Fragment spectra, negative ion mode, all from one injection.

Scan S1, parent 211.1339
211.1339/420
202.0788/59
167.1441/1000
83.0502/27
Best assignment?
Likely formula C12H20O3 ([M-H]-, ion C12H19O3-).
Peak formulas, by exact mass: 211.1339 C12H19O3- (precursor) | 167.1441 C11H19O-

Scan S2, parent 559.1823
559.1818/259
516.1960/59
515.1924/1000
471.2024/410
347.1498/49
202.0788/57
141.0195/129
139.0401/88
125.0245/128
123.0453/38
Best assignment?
Tentative composition C28H31O12-.
Peak formulas, by exact mass: 559.1818 C28H31O12- (precursor) | 515.1924 C27H31O10- | 471.2024 C26H31O8- | 347.1498 C19H23O6- | 141.0195 C6H5O4- | 139.0401 C7H7O3- | 125.0245 C6H5O3-
Candidates for C28H32O12 [M-H]-, with the chance of each: CCC(CC1=C(CCCO)C(=O)OC1=O)CC1=C(CC(CC)CC2=C(CCC(=O)O)C(=O)OC2=O)C(=O)OC1=O (in silico): 0.08 | CC12CC3OC(=O)C1(O)COC14OC5(C2C1=O)C(O)(CCC1C4CC(O)C2(O)CC=CC(=O)C12C)C(=O)OC35C: 0.04 | other: 0.88

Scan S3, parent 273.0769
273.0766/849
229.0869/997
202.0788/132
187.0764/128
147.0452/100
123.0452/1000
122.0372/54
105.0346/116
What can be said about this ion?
Likely formula C15H14O5 ([M-H]-, ion C15H13O5-). Likely class: Benzene and substituted derivatives.
Peak formulas, by exact mass: 273.0766 C15H13O5- (precursor) | 229.0869 C14H13O3- | 187.0764 C12H11O2- | 147.0452 C9H7O2- | 123.0452 C7H7O2- | 105.0346 C7H5O-
Candidates for C15H14O5 [M-H]-, with the chance of each: 10-deoxygerfelin, Cc1cc(O)cc(Oc2cc(C)c(C(=O)O)c(O)c2)c1: 0.28 | other: 0.72

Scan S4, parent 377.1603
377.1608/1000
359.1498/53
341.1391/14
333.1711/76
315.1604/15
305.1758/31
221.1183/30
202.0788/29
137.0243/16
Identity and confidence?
Composition C20H25O7-; not identified further.
Peak formulas, by exact mass: 377.1608 C20H25O7- (precursor) | 359.1498 C20H23O6- | 341.1391 C20H21O5- | 333.1711 C19H25O5- | 315.1604 C19H23O4- | 305.1758 C18H25O4- | 221.1183 C13H17O3- | 137.0243 C7H5O3-

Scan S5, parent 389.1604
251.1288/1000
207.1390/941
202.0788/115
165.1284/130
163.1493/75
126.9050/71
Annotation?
Composition C21H25O7-; not identified further.
Peak formulas, by exact mass: 251.1288 C14H19O4- | 207.1390 C13H19O2- | 165.1284 C11H17O- | 163.1493 C12H19-

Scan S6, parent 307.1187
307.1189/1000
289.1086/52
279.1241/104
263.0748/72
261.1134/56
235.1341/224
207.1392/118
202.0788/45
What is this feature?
Composition C16H19O6-; not identified further.
Peak formulas, by exact mass: 307.1189 C16H19O6- (precursor) | 289.1086 C16H17O5- | 279.1241 C15H19O5- | 261.1134 C15H17O4- | 235.1341 C14H19O3- | 207.1392 C13H19O2-

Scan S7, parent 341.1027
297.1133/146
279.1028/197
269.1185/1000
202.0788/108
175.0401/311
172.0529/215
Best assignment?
Composition C19H17O6-; not identified further.
Peak formulas, by exact mass: 297.1133 C18H17O4- | 279.1028 C18H15O3- | 269.1185 C17H17O3- | 175.0401 C10H7O3- | 172.0529 C11H8O2-•

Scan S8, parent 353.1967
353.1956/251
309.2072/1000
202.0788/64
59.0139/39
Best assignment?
Likely formula C19H30O6 ([M-H]-, ion C19H29O6-).
Peak formulas, by exact mass: 353.1956 C19H29O6- (precursor) | 309.2072 C18H29O4-

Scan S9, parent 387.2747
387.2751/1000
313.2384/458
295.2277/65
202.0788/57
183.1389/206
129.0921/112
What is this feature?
Composition C21H39O6-; not identified further. Likely class: Fatty Acyls.
Peak formulas, by exact mass: 387.2751 C21H39O6- (precursor) | 313.2384 C18H33O4- | 295.2277 C18H31O3- | 183.1389 C11H19O2- | 129.0921 C7H13O2-

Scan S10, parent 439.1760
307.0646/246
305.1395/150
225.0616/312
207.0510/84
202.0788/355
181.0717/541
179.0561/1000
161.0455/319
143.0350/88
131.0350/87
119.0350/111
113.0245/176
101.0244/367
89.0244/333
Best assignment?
Composition C25H27O7-; not identified further. This ion alone may not settle the call.
Peak formulas, by exact mass: 305.1395 C17H21O5- | 207.0510 C7H11O7- | 181.0717 C6H13O6- | 179.0561 C6H11O6- | 161.0455 C6H9O5- | 143.0350 C6H7O4- | 131.0350 C5H7O4- | 119.0350 C4H7O4- | 113.0245 C5H5O3- | 101.0244 C4H5O3- | 89.0244 C3H5O3-

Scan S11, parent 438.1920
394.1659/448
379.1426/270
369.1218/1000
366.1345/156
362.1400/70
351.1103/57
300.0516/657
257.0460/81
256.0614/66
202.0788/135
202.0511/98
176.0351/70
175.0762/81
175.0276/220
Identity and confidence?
Likely formula C25H29NO6 ([M-H]-, ion C25H28NO6-).
Peak formulas, by exact mass: 394.1659 C23H24NO5- | 379.1426 C22H21NO5-• | 369.1218 C20H19NO6-• | 366.1345 C21H20NO5- | 362.1400 C22H20NO4- | 300.0516 C15H10NO6- | 257.0460 C14H9O5- | 256.0614 C14H10NO4- | 202.0511 C11H8NO3- | 176.0351 C9H6NO3- | 175.0762 C11H11O2- | 175.0276 C9H5NO3-•

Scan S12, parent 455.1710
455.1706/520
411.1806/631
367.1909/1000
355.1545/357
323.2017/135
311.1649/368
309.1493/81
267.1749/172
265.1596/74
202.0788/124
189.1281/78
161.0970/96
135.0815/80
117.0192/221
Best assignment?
Composition C25H27O8-; not identified further. Likely class: Furopyrans.
Peak formulas, by exact mass: 455.1706 C25H27O8- (precursor) | 411.1806 C24H27O6- | 367.1909 C23H27O4- | 355.1545 C21H23O5- | 323.2017 C22H27O2- | 311.1649 C20H23O3- | 309.1493 C20H21O3- | 267.1749 C19H23O- | 265.1596 C19H21O- | 189.1281 C13H17O- | 161.0970 C11H13O- | 135.0815 C9H11O- | 117.0192 C4H5O4-

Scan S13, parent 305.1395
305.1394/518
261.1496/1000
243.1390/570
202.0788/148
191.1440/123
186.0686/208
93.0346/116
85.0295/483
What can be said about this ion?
Likely formula C17H22O5 ([M-H]-, ion C17H21O5-).
Peak formulas, by exact mass: 305.1394 C17H21O5- (precursor) | 261.1496 C16H21O3- | 243.1390 C16H19O2- | 191.1440 C13H19O- | 186.0686 C12H10O2-• | 93.0346 C6H5O- | 85.0295 C4H5O2-
Candidates for C17H22O5 [M-H]-, with the chance of each: Tenulin, CC1CC2OC(=O)C3(C)C2C(OC3(C)O)C2(C)C(=O)C=CC12: 0.33 | C=C1OC(=O)C2=C1CC(=CC)C(O)CC(=O)C(O)C2CCC: 0.05 | other: 0.62

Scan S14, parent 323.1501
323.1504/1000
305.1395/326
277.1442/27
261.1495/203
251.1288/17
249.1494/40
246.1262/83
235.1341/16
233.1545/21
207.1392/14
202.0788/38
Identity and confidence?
Composition C17H23O6-; not identified further.
Peak formulas, by exact mass: 323.1504 C17H23O6- (precursor) | 305.1395 C17H21O5- | 277.1442 C16H21O4- | 261.1495 C16H21O3- | 251.1288 C14H19O4- | 249.1494 C15H21O3- | 246.1262 C15H18O3-• | 235.1341 C14H19O3- | 233.1545 C15H21O2- | 207.1392 C13H19O2-

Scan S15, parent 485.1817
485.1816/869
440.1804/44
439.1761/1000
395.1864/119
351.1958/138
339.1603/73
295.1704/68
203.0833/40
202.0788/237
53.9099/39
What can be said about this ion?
Composition C26H29O9-; not identified further.
Peak formulas, by exact mass: 485.1816 C26H29O9- (precursor) | 439.1761 C25H27O7- | 395.1864 C24H27O5- | 351.1958 C23H27O3- | 339.1603 C21H23O4- | 295.1704 C20H23O2-

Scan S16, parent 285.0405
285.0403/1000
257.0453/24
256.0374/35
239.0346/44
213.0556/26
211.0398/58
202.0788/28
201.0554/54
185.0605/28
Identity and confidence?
Composition C15H9O6-; not identified further.
Peak formulas, by exact mass: 285.0403 C15H9O6- (precursor) | 257.0453 C14H9O5- | 256.0374 C14H8O5-• | 213.0556 C13H9O3- | 211.0398 C13H7O3- | 201.0554 C12H9O3- | 185.0605 C12H9O2-

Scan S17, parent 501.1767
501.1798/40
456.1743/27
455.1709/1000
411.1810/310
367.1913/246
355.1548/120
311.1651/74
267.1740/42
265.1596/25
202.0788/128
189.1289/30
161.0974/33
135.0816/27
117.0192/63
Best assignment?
Level 3: C25H28O8 | [M+HCOO]- | Dehydroaustinol or isomer | C123OC45C(=C)C6(C=CC(=O)OC6(C)C)CCC4(C)C1(C(=C)C(C)(OC2=O)C5O)C(=O)OC3C. Belongs to Organoheterocyclic compounds > Furopyrans.
Peak formulas, by exact mass: 501.1798 C26H29O10- (precursor) | 455.1709 C25H27O8- | 411.1810 C24H27O6- | 367.1913 C23H27O4- | 355.1548 C21H23O5- | 311.1651 C20H23O3- | 265.1596 C19H21O- | 189.1289 C13H17O- | 161.0974 C11H13O- | 135.0816 C9H11O- | 117.0192 C4H5O4-

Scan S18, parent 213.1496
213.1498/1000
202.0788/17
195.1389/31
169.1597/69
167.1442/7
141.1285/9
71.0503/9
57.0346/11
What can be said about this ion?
Composition C12H21O3-; not identified further.
Peak formulas, by exact mass: 213.1498 C12H21O3- (precursor) | 195.1389 C12H19O2- | 169.1597 C11H21O- | 167.1442 C11H19O- | 141.1285 C9H17O- | 71.0503 C4H7O- | 57.0346 C3H5O-

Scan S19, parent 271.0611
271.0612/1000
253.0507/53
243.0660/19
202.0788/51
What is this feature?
Likely formula C15H12O5 ([M-H]-, ion C15H11O5-).
Peak formulas, by exact mass: 271.0612 C15H11O5- (precursor) | 253.0507 C15H9O4- | 243.0660 C14H11O4-
Candidates for C15H12O5 [M-H]-, with the chance of each: Garbanzol, O=C1c2ccc(O)cc2OC(c2ccc(O)cc2)C1O: 0.15 | 8-hydroxypinocembrin, O=C1CC(c2ccccc2)Oc2c(O)c(O)cc(O)c21: 0.04 | other: 0.81

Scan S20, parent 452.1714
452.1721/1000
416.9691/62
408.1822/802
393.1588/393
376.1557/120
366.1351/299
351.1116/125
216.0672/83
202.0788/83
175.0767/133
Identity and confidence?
Likely formula C25H27NO7 ([M-H]-, ion C25H26NO7-).
Peak formulas, by exact mass: 452.1721 C25H26NO7- (precursor) | 408.1822 C24H26NO5- | 393.1588 C23H23NO5-• | 376.1557 C23H22NO4- | 366.1351 C21H20NO5- | 351.1116 C20H17NO5-• | 216.0672 C12H10NO3- | 175.0767 C11H11O2-

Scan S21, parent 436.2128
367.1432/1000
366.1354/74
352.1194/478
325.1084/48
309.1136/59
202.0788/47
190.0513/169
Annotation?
Likely formula C26H31NO5 ([M-H]-, ion C26H30NO5-).
Peak formulas, by exact mass: 367.1432 C21H21NO5-• | 366.1354 C21H20NO5- | 352.1194 C20H18NO5- | 325.1084 C19H17O5- | 309.1136 C19H17O4- | 190.0513 C10H8NO3-

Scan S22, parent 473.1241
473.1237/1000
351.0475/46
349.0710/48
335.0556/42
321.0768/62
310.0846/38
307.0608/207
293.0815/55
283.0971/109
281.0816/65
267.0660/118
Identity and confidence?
Likely formula C27H22O8 ([M-H]-, ion C27H21O8-).
Peak formulas, by exact mass: 473.1237 C27H21O8- (precursor) | 349.0710 C20H13O6- | 335.0556 C19H11O6- | 321.0768 C19H13O5- | 310.0846 C18H14O5-• | 307.0608 C18H11O5- | 293.0815 C18H13O4- | 283.0971 C17H15O4- | 281.0816 C17H13O4- | 267.0660 C16H11O4-

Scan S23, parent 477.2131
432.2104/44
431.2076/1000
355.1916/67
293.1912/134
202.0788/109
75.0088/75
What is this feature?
Composition C25H33O9-; not identified further.
Peak formulas, by exact mass: 431.2076 C24H31O7- | 355.1916 C22H27O4- | 293.1912 C21H25O- | 75.0088 C2H3O3-

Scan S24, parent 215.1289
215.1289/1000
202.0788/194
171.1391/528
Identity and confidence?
Likely formula C11H20O4 ([M-H]-, ion C11H19O4-).
Peak formulas, by exact mass: 215.1289 C11H19O4- (precursor) | 171.1391 C10H19O2-

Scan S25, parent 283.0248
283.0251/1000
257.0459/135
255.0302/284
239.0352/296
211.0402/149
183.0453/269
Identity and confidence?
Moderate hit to Rhein, c12cccc(O)c1C(=O)c1c(O)cc(C(=O)O)cc1C2=O; C15H8O6 as [M-H]-. The formula is firmer than the structure. Belongs to Benzenoids > Anthracenes. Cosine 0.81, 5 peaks.
Peak formulas, by exact mass: 283.0251 C15H7O6- (precursor) | 211.0402 C13H7O3- | 183.0453 C12H7O2-

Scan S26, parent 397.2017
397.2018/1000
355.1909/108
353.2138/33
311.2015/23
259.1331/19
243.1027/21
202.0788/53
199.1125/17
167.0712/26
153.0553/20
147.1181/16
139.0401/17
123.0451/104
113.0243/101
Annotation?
Composition C24H29O5-; not identified further.
Peak formulas, by exact mass: 397.2018 C24H29O5- (precursor) | 355.1909 C22H27O4- | 311.2015 C21H27O2- | 259.1331 C16H19O3- | 243.1027 C15H15O3- | 199.1125 C14H15O- | 167.0712 C9H11O3- | 153.0553 C8H9O3- | 147.1181 C11H15- | 139.0401 C7H7O3- | 123.0451 C7H7O2- | 113.0243 C5H5O3-

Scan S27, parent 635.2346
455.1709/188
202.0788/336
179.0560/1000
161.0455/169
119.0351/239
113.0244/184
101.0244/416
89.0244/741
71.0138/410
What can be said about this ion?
Tentative composition C31H39O14-.
Peak formulas, by exact mass: 455.1709 C25H27O8- | 179.0560 C6H11O6- | 161.0455 C6H9O5- | 119.0351 C4H7O4- | 113.0244 C5H5O3- | 101.0244 C4H5O3- | 89.0244 C3H5O3- | 71.0138 C3H3O2-

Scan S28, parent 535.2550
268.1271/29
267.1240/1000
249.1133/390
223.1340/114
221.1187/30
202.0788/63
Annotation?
Composition C28H39O10-; not identified further.
Peak formulas, by exact mass: 267.1240 C14H19O5- | 249.1133 C14H17O4- | 223.1340 C13H19O3-

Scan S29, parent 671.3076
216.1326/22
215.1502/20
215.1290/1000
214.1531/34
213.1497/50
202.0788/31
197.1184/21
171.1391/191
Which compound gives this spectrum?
No annotation.

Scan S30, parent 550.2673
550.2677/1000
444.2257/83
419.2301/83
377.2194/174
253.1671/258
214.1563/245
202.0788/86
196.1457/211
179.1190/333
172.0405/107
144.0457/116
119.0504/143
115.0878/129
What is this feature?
Likely formula C29H37N5O6 ([M-H]-, ion C29H36N5O6-).
Peak formulas, by exact mass: 550.2677 C29H36N5O6- (precursor) | 444.2257 C22H30N5O5- | 419.2301 C21H31N4O5- | 377.2194 C19H29N4O4- | 253.1671 C12H21N4O2- | 214.1563 C10H20N3O2- | 196.1457 C10H18N3O- | 179.1190 C10H15N2O- | 172.0405 C10H6NO2- | 144.0457 C9H6NO- | 119.0504 C8H7O- | 115.0878 C5H11N2O-

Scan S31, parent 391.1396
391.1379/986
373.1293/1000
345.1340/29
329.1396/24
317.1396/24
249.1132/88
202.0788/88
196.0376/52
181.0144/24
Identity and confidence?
Likely formula C20H24O8 ([M-H]-, ion C20H23O8-). Likely class: Prenol lipids.
Peak formulas, by exact mass: 391.1379 C20H23O8- (precursor) | 373.1293 C20H21O7- | 249.1132 C14H17O4-

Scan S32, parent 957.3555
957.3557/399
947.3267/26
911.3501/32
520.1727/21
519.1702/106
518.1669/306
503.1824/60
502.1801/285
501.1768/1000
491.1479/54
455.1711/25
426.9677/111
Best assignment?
Composition C51H57O18-; not identified further. This ion alone may not settle the call.
Peak formulas, by exact mass: 957.3557 C51H57O18- (precursor) | 518.1669 C40H22O-• | 501.1768 C26H29O10-

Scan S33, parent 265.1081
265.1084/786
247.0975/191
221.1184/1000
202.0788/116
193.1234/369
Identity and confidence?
Likely formula C14H18O5 ([M-H]-, ion C14H17O5-).
Peak formulas, by exact mass: 265.1084 C14H17O5- (precursor) | 247.0975 C14H15O4- | 221.1184 C13H17O3- | 193.1234 C12H17O2-
Candidates for C14H18O5 [M-H]-, with the chance of each: 3-hexyl-4,5,6-trihydroxy-3H-2-benzofuran-1-one, CCCCCCC1OC(=O)c2cc(O)c(O)c(O)c21: 0.23 | other: 0.77
